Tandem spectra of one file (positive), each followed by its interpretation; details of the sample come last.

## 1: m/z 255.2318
MZ:123.1153 i:13, MZ:135.1175 i:11 assignment:C10H15+, MZ:139.1107 i:11 assignment:C9H15O+, MZ:153.1260 i:13 assignment:C10H17O+, MZ:157.1223 i:13 assignment:C9H17O2+ loss of C7H14, MZ:185.1552 i:13, MZ:219.2108 i:63 assignment:C16H27+ loss of 2 H2O, MZ:220.2150 i:13, MZ:237.2216 i:100 assignment:C16H29O+ loss of H2O, MZ:255.2312 i:33 assignment:C16H31O2+ (precursor)
Annotation?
Composition C16H31O2+; not identified further. Observed at 7.4 min.

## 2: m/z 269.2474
MZ:95.0870 i:20, MZ:107.0831 i:20, MZ:109.1008 i:25 assignment:C8H13+, MZ:111.1148 i:28, MZ:149.1349 i:16, MZ:153.1269 i:19 assignment:C10H17O+, MZ:233.2263 i:45 assignment:C17H29+ loss of 2 H2O, MZ:251.2370 i:100 assignment:C17H31O+ loss of H2O, MZ:252.2429 i:23, MZ:269.2476 i:21 assignment:C17H33O2+ (precursor)
What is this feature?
Composition C17H33O2+; not identified further. Observed at 7.7 min.
Possible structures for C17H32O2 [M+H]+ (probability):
6-dodecyloxan-2-one, CCCCCCCCCCCCC1CCCC(=O)O1 0.20
none of these 0.80

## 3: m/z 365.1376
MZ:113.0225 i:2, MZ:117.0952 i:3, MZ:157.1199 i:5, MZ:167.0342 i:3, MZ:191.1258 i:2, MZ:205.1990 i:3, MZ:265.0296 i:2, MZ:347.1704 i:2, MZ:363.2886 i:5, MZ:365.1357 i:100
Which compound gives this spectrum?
No confident match or formula. Observed at 8.0 min.

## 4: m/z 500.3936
MZ:167.1073 i:23 assignment:C10H15O2+, MZ:191.1078 i:23 assignment:C12H15O2+, MZ:193.1240 i:21, MZ:209.1173 i:100 assignment:C12H17O3+, MZ:465.3582 i:60 assignment:C28H49O5+ loss of H2O + NH3, MZ:466.3591 i:33, MZ:483.3675 i:95 assignment:C28H51O6+ loss of NH3, MZ:484.3703 i:32, MZ:485.3689 i:18, MZ:498.3730 i:25
What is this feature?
Ion C28H54NO6+, likely [M+NH4]+ of C28H50O6; structure open. Observed at 8.4 min.

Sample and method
Source given for the study: Homo sapiens
MS platform: maXis
Preparation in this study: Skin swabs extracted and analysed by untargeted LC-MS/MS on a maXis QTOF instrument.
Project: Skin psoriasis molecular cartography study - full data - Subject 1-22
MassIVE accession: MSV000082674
